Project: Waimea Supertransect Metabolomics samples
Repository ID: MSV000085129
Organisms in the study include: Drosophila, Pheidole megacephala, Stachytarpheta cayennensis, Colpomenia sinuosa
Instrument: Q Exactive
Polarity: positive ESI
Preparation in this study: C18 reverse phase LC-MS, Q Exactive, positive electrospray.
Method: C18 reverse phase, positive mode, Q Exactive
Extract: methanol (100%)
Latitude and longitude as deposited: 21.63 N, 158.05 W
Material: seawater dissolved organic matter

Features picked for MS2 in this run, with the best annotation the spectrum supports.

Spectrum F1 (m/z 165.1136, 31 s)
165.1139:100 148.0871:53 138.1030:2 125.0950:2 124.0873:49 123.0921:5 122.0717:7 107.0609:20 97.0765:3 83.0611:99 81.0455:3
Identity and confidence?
Composition C8H13N4+; not identified further.
Assigned peaks: m/z 83.0611 C4H7N2+ (C4H6N2 lost); m/z 107.0609 C6H7N2+ (C2H6N2 lost); m/z 122.0717 C6H8N3+ (C2H5N lost); m/z 123.0921 C7H11N2+ (CH2N2 lost); m/z 124.0873 C6H10N3+ (C2H3N lost); m/z 148.0871 C8H10N3+ (NH3 lost); m/z 165.1139 C8H13N4+ (precursor)

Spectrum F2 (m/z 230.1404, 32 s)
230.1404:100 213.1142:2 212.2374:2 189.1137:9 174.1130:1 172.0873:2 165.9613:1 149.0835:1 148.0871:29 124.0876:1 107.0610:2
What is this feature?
Best ion formula, uncertain: C12H16N5+.
Assigned peaks: m/z 107.0610 C6H7N2+ (C6H9N3 lost); m/z 124.0876 C6H10N3+ (C6H6N2 lost); m/z 148.0871 C8H10N3+ (C4H6N2 lost); m/z 172.0873 C10H10N3+ (C2H6N2 lost); m/z 189.1137 C10H13N4+ (C2H3N lost); m/z 213.1142 C12H13N4+ (NH3 lost); m/z 230.1404 C12H16N5+ (precursor)

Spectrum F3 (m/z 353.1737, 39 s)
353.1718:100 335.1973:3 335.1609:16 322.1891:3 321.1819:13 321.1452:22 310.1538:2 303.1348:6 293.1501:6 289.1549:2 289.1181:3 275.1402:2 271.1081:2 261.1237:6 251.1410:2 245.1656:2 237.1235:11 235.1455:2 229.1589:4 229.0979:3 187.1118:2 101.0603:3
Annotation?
Unassigned.

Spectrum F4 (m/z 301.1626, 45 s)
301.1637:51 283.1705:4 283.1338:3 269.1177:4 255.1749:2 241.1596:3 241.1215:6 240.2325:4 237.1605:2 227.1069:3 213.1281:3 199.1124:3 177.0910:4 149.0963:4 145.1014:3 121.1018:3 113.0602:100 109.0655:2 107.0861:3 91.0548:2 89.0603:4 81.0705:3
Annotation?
Unassigned.

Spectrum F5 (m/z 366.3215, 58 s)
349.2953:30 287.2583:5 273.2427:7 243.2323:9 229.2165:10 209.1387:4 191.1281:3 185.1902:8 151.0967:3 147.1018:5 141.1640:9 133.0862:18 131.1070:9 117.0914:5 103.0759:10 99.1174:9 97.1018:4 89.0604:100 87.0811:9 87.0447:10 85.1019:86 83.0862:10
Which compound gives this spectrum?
Ion C19H44NO5+, likely [M+NH4]+ of C19H40O5; structure open. Class: Organooxygen compounds.
Assigned peaks: m/z 83.0862 C6H11+; m/z 85.1019 C6H13+; m/z 87.0447 C4H7O2+; m/z 87.0811 C5H11O+; m/z 97.1018 C7H13+; m/z 99.1174 C7H15+; m/z 103.0759 C5H11O2+; m/z 117.0914 C6H13O2+; m/z 131.1070 C7H15O2+; m/z 141.1640 C10H21+; m/z 147.1018 C7H15O3+; m/z 185.1902 C12H25O+ (C7H19NO4 lost); m/z 209.1387 C9H21O5+ (C10H23N lost); m/z 273.2427 C16H33O3+ (C3H11NO2 lost); m/z 287.2583 C17H35O3+ (C2H9NO2 lost); m/z 349.2953 C19H41O5+ (NH3 lost)

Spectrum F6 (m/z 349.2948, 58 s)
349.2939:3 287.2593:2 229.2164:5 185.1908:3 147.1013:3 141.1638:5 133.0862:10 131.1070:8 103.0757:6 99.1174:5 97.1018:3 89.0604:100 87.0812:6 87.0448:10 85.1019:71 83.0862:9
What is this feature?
Composition C19H41O5+; not identified further. Class: Organooxygen compounds.
Assigned peaks: m/z 83.0862 C6H11+; m/z 85.1019 C6H13+; m/z 87.0448 C4H7O2+; m/z 87.0812 C5H11O+; m/z 99.1174 C7H15+; m/z 103.0757 C5H11O2+; m/z 131.1070 C7H15O2+; m/z 141.1638 C10H21+; m/z 229.2164 C14H29O2+ (C5H12O3 lost); m/z 349.2939 C19H41O5+ (precursor)

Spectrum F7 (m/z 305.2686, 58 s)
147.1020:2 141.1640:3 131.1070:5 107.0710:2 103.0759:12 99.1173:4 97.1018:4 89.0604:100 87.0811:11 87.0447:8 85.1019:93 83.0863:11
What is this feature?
Ion C17H37O4+, likely [M+H]+ of C17H36O4; structure open. Class: Organooxygen compounds.
Assigned peaks: m/z 83.0863 C6H11+; m/z 85.1019 C6H13+; m/z 87.0447 C4H7O2+; m/z 87.0811 C5H11O+; m/z 99.1173 C7H15+; m/z 103.0759 C5H11O2+; m/z 131.1070 C7H15O2+ (C10H22O2 lost)
Ranked candidates for C17H36O4 [M+H]+: CCCCCCCCCCOCCOCCOCC(C)O (in silico) (17%); CCCCCCCCCCOCCOCCOCCCO (in silico) (3%); none of these (80%)

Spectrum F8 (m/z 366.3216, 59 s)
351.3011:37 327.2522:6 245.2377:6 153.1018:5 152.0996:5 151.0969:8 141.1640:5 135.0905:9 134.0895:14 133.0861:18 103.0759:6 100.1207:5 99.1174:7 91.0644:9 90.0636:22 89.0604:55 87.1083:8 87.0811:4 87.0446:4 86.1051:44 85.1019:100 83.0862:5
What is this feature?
Ion C19H44NO5+, likely [M+NH4]+ of C19H40O5; structure open. Class: Organooxygen compounds.
Assigned peaks: m/z 83.0862 C6H11+; m/z 85.1019 C6H13+; m/z 87.0446 C4H7O2+; m/z 99.1174 C7H15+; m/z 103.0759 C5H11O2+; m/z 141.1640 C10H21+; m/z 151.0969 C6H15O4+

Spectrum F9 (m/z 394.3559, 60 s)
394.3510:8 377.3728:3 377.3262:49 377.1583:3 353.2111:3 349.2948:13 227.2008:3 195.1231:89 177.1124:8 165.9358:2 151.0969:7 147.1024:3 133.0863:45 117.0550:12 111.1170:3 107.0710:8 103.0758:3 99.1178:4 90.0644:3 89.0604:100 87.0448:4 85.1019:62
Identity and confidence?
Ion C21H48NO5+, likely [M+NH4]+ of C21H44O5; structure open. Class: Organooxygen compounds.
Assigned peaks: m/z 85.1019 C6H13+; m/z 87.0448 C4H7O2+; m/z 107.0710 C4H11O3+; m/z 117.0550 C5H9O3+; m/z 151.0969 C6H15O4+; m/z 195.1231 C8H19O5+ (C13H29N lost); m/z 349.2948 C19H41O5+ (C2H7N lost); m/z 377.3262 C21H45O5+ (NH3 lost); m/z 394.3510 C21H48NO5+ (precursor)
Ranked candidates for C21H44O5 [M+NH4]+: 2-[2-[2-(2-tridecoxyethoxy)ethoxy]ethoxy]ethanol, CCCCCCCCCCCCCOCCOCCOCCOCCO (22%); 2-[2-[2-[2-(11-methyldodecoxy)ethoxy]ethoxy]ethoxy]ethanol, CC(C)CCCCCCCCCCOCCOCCOCCOCCO (11%); CCCCCCCCCC(C)CCOCCOCCOCCOCCO (in silico) (3%); none of these (64%)

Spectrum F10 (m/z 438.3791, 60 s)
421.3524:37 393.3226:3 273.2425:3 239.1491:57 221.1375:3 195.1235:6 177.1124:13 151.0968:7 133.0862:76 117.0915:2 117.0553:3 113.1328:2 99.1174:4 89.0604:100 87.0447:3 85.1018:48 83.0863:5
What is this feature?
Ion C23H52NO6+, likely [M+NH4]+ of C23H48O6; structure open. Class: Organooxygen compounds.
Assigned peaks: m/z 83.0863 C6H11+; m/z 85.1018 C6H13+; m/z 151.0968 C6H15O4+; m/z 195.1235 C8H19O5+; m/z 239.1491 C10H23O6+ (C13H29N lost); m/z 421.3524 C23H49O6+ (NH3 lost)
Ranked candidates for C23H48O6 [M+NH4]+: 2-[2-[2-[2-(2-tridecoxyethoxy)ethoxy]ethoxy]ethoxy]ethanol, CCCCCCCCCCCCCOCCOCCOCCOCCOCCO (30%); none of these (70%)

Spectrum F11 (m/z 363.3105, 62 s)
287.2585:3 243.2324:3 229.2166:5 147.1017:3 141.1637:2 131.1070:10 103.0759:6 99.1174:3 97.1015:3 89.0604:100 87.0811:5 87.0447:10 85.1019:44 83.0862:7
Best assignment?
Ion C20H43O5+, likely [M+H]+ of C20H42O5; structure open. Class: Organooxygen compounds.
Assigned peaks: m/z 83.0862 C6H11+; m/z 85.1019 C6H13+; m/z 87.0447 C4H7O2+; m/z 87.0811 C5H11O+; m/z 103.0759 C5H11O2+; m/z 131.1070 C7H15O2+; m/z 229.2166 C14H29O2+ (C6H14O3 lost)

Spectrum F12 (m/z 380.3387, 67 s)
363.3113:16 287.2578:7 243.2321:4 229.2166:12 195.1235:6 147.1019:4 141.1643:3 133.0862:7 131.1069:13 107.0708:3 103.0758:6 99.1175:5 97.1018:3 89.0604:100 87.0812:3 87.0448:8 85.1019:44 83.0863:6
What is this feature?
[M+NH4]+ of C20H42O5: 3,6,9,12-Tetraoxatetracosan-1-ol, CCCCCCCCCCCCOCCOCCOCCOCCO, or an isomer much like it. Class: Organooxygen compounds.
Assigned peaks: m/z 83.0863 C6H11+; m/z 85.1019 C6H13+; m/z 87.0448 C4H7O2+; m/z 99.1175 C7H15+; m/z 103.0758 C5H11O2+; m/z 131.1069 C7H15O2+; m/z 147.1019 C7H15O3+; m/z 195.1235 C8H19O5+ (C12H27N lost); m/z 287.2578 C17H35O3+ (C3H11NO2 lost); m/z 363.3113 C20H43O5+ (NH3 lost)
Ranked candidates for C20H42O5 [M+NH4]+: 3,6,9,12-Tetraoxatetracosan-1-ol, CCCCCCCCCCCCOCCOCCOCCOCCO (16%); CCCCCCCCCCOCCOCCOCC(C)OCC(C)O (in silico) (7%); none of these (77%)

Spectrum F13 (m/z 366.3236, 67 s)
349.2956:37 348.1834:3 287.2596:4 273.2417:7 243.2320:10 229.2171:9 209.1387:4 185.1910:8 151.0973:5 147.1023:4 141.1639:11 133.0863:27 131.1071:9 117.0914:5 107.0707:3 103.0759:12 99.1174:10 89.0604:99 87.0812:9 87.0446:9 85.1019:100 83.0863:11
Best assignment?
Ion C19H44NO5+, likely [M+NH4]+ of C19H40O5; structure open. Class: Organooxygen compounds.
Assigned peaks: m/z 83.0863 C6H11+; m/z 85.1019 C6H13+; m/z 87.0446 C4H7O2+; m/z 87.0812 C5H11O+; m/z 99.1174 C7H15+; m/z 103.0759 C5H11O2+; m/z 117.0914 C6H13O2+; m/z 131.1071 C7H15O2+; m/z 141.1639 C10H21+; m/z 147.1023 C7H15O3+; m/z 151.0973 C6H15O4+; m/z 185.1910 C12H25O+ (C7H19NO4 lost); m/z 287.2596 C17H35O3+ (C2H9NO2 lost); m/z 349.2956 C19H41O5+ (NH3 lost)

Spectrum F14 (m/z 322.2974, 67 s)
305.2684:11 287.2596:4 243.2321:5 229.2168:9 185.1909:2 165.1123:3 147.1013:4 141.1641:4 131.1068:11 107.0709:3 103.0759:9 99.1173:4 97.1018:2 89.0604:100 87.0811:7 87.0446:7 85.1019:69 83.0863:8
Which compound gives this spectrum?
Ion C17H40NO4+, likely [M+NH4]+ of C17H36O4; structure open. Class: Organooxygen compounds.
Assigned peaks: m/z 83.0863 C6H11+; m/z 85.1019 C6H13+; m/z 87.0446 C4H7O2+; m/z 87.0811 C5H11O+; m/z 99.1173 C7H15+; m/z 103.0759 C5H11O2+; m/z 131.1068 C7H15O2+ (C10H25NO2 lost); m/z 147.1013 C7H15O3+ (C10H25NO lost); m/z 229.2168 C14H29O2+ (C3H11NO2 lost); m/z 243.2321 C15H31O2+ (C2H9NO2 lost); m/z 287.2596 C17H35O3+ (H2O + NH3 lost); m/z 305.2684 C17H37O4+ (NH3 lost)
Ranked candidates for C17H36O4 [M+NH4]+: CCCCCCCCCCOCCOCCOCC(C)O (in silico) (16%); none of these (84%)

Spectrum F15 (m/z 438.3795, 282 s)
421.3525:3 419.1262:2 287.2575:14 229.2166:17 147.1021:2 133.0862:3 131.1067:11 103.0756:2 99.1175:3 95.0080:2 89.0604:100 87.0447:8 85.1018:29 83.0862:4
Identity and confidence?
Ion C23H52NO6+, likely [M+NH4]+ of C23H48O6; structure open. Class: Organooxygen compounds.
Assigned peaks: m/z 85.1018 C6H13+; m/z 87.0447 C4H7O2+; m/z 131.1067 C7H15O2+; m/z 229.2166 C14H29O2+

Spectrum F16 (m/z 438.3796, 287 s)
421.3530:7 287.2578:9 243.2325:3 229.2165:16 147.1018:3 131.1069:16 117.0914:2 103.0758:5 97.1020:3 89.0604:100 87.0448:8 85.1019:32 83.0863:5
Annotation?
Ion C23H52NO6+, likely [M+NH4]+ of C23H48O6; structure open. Class: Organooxygen compounds.
Assigned peaks: m/z 83.0863 C6H11+; m/z 85.1019 C6H13+; m/z 87.0448 C4H7O2+; m/z 103.0758 C5H11O2+; m/z 131.1069 C7H15O2+; m/z 229.2165 C14H29O2+; m/z 421.3530 C23H49O6+ (NH3 lost)

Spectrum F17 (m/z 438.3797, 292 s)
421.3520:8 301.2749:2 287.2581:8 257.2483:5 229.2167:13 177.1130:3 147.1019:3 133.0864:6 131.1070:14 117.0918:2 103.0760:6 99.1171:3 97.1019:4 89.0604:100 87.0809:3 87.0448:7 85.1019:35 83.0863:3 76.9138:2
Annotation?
Ion C23H52NO6+, likely [M+NH4]+ of C23H48O6; structure open. Class: Organooxygen compounds.
Assigned peaks: m/z 85.1019 C6H13+; m/z 87.0448 C4H7O2+; m/z 103.0760 C5H11O2+; m/z 131.1070 C7H15O2+; m/z 229.2167 C14H29O2+; m/z 421.3520 C23H49O6+ (NH3 lost)

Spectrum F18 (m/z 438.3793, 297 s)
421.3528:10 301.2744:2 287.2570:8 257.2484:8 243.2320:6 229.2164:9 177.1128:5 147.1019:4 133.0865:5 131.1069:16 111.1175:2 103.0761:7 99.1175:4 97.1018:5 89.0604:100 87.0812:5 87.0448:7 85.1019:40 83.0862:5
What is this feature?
Ion C23H52NO6+, likely [M+NH4]+ of C23H48O6; structure open. Class: Organooxygen compounds.
Assigned peaks: m/z 83.0862 C6H11+; m/z 85.1019 C6H13+; m/z 87.0448 C4H7O2+; m/z 87.0812 C5H11O+; m/z 97.1018 C7H13+; m/z 99.1175 C7H15+; m/z 103.0761 C5H11O2+; m/z 131.1069 C7H15O2+; m/z 147.1019 C7H15O3+; m/z 229.2164 C14H29O2+; m/z 421.3528 C23H49O6+ (NH3 lost)

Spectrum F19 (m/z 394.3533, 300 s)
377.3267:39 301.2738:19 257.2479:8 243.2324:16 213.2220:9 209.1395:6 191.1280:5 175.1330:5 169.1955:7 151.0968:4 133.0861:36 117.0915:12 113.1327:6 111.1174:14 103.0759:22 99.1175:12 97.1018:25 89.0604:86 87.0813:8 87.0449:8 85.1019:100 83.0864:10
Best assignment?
Ion C21H48NO5+, likely [M+NH4]+ of C21H44O5; structure open. Class: Organooxygen compounds.
Assigned peaks: m/z 83.0864 C6H11+; m/z 85.1019 C6H13+; m/z 87.0449 C4H7O2+; m/z 87.0813 C5H11O+; m/z 97.1018 C7H13+; m/z 99.1175 C7H15+; m/z 103.0759 C5H11O2+; m/z 111.1174 C8H15+; m/z 113.1327 C8H17+; m/z 117.0915 C6H13O2+; m/z 151.0968 C6H15O4+; m/z 169.1955 C12H25+; m/z 175.1330 C9H19O3+; m/z 191.1280 C9H19O4+; m/z 209.1395 C9H21O5+ (C12H27N lost); m/z 213.2220 C14H29O+ (C7H19NO4 lost); m/z 301.2738 C18H37O3+ (C3H11NO2 lost); m/z 377.3267 C21H45O5+ (NH3 lost)
Ranked candidates for C21H44O5 [M+NH4]+: 2-[2-[2-(2-tridecoxyethoxy)ethoxy]ethoxy]ethanol, CCCCCCCCCCCCCOCCOCCOCCOCCO (27%); CCCCCCCCCCCCOCCCOCCOCCOCCO (in silico) (4%); none of these (69%)

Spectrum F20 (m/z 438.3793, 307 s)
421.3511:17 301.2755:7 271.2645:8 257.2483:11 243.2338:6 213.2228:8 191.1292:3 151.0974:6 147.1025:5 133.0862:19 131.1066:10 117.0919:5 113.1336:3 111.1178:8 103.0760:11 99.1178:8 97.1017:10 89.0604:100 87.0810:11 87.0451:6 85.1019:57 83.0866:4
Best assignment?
Ion C23H52NO6+, likely [M+NH4]+ of C23H48O6; structure open. Class: Organooxygen compounds.
Assigned peaks: m/z 83.0866 C6H11+; m/z 85.1019 C6H13+; m/z 87.0451 C4H7O2+; m/z 87.0810 C5H11O+; m/z 97.1017 C7H13+; m/z 99.1178 C7H15+; m/z 103.0760 C5H11O2+; m/z 111.1178 C8H15+; m/z 117.0919 C6H13O2+; m/z 131.1066 C7H15O2+; m/z 147.1025 C7H15O3+; m/z 151.0974 C6H15O4+; m/z 213.2228 C14H29O+

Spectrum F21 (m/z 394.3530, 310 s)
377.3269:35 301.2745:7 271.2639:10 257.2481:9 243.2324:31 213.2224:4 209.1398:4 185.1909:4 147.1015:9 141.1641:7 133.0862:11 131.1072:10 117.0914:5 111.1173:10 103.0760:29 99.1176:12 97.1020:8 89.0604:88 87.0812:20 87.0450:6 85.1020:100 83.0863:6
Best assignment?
Ion C21H48NO5+, likely [M+NH4]+ of C21H44O5; structure open. Class: Organooxygen compounds.
Assigned peaks: m/z 83.0863 C6H11+; m/z 85.1020 C6H13+; m/z 87.0450 C4H7O2+; m/z 87.0812 C5H11O+; m/z 97.1020 C7H13+; m/z 99.1176 C7H15+; m/z 103.0760 C5H11O2+; m/z 111.1173 C8H15+; m/z 117.0914 C6H13O2+; m/z 131.1072 C7H15O2+; m/z 141.1641 C10H21+; m/z 147.1015 C7H15O3+; m/z 213.2224 C14H29O+ (C7H19NO4 lost); m/z 301.2745 C18H37O3+ (C3H11NO2 lost); m/z 377.3269 C21H45O5+ (NH3 lost)
Ranked candidates for C21H44O5 [M+NH4]+: 2-[2-[2-(2-tridecoxyethoxy)ethoxy]ethoxy]ethanol, CCCCCCCCCCCCCOCCOCCOCCOCCO (27%); CCCCCCCCCCCCOCCCOCCOCCOCCO (in silico) (4%); none of these (69%)

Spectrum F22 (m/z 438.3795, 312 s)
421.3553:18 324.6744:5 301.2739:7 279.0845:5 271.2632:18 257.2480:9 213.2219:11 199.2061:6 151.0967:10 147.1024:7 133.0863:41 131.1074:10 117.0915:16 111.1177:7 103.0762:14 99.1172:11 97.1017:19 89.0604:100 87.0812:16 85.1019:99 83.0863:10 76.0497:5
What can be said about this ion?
Ion C23H52NO6+, likely [M+NH4]+ of C23H48O6; structure open. Class: Organooxygen compounds.
Assigned peaks: m/z 83.0863 C6H11+; m/z 85.1019 C6H13+; m/z 87.0812 C5H11O+; m/z 97.1017 C7H13+; m/z 99.1172 C7H15+; m/z 103.0762 C5H11O2+; m/z 111.1177 C8H15+; m/z 117.0915 C6H13O2+; m/z 131.1074 C7H15O2+; m/z 147.1024 C7H15O3+; m/z 151.0967 C6H15O4+; m/z 199.2061 C13H27O+; m/z 213.2219 C14H29O+; m/z 421.3553 C23H49O6+ (NH3 lost)
Ranked candidates for C23H48O6 [M+NH4]+: CCCCCCCCCCOCC(C)OCC(C)OCC(C)OCCOCCO (in silico) (17%); none of these (83%)

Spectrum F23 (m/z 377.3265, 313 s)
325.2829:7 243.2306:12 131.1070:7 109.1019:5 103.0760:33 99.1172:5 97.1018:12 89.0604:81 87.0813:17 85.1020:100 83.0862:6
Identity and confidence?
Ion C21H45O5+, likely [M+H]+ of C21H44O5; structure open. Class: Organooxygen compounds.
Assigned peaks: m/z 83.0862 C6H11+; m/z 85.1020 C6H13+; m/z 87.0813 C5H11O+; m/z 97.1018 C7H13+; m/z 99.1172 C7H15+; m/z 103.0760 C5H11O2+; m/z 109.1019 C8H13+; m/z 131.1070 C7H15O2+

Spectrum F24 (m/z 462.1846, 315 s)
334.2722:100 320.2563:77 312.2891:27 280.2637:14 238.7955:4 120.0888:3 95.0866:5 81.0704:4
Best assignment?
Unassigned.

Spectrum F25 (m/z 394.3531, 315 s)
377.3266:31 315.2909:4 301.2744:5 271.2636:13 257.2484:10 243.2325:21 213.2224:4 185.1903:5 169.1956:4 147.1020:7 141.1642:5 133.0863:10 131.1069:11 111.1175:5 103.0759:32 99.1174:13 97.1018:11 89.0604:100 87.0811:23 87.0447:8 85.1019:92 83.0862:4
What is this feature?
Ion C21H48NO5+, likely [M+NH4]+ of C21H44O5; structure open. Class: Organooxygen compounds.
Assigned peaks: m/z 85.1019 C6H13+; m/z 87.0447 C4H7O2+; m/z 87.0811 C5H11O+; m/z 97.1018 C7H13+; m/z 99.1174 C7H15+; m/z 103.0759 C5H11O2+; m/z 111.1175 C8H15+; m/z 131.1069 C7H15O2+; m/z 141.1642 C10H21+; m/z 147.1020 C7H15O3+; m/z 169.1956 C12H25+; m/z 185.1903 C12H25O+; m/z 301.2744 C18H37O3+ (C3H11NO2 lost); m/z 315.2909 C19H39O3+ (C2H9NO2 lost); m/z 377.3266 C21H45O5+ (NH3 lost)
Ranked candidates for C21H44O5 [M+NH4]+: 2-[2-[2-(2-tridecoxyethoxy)ethoxy]ethoxy]ethanol, CCCCCCCCCCCCCOCCOCCOCCOCCO (27%); CCCCCCCCCCCCOCCCOCCOCCOCCO (in silico) (4%); none of these (69%)
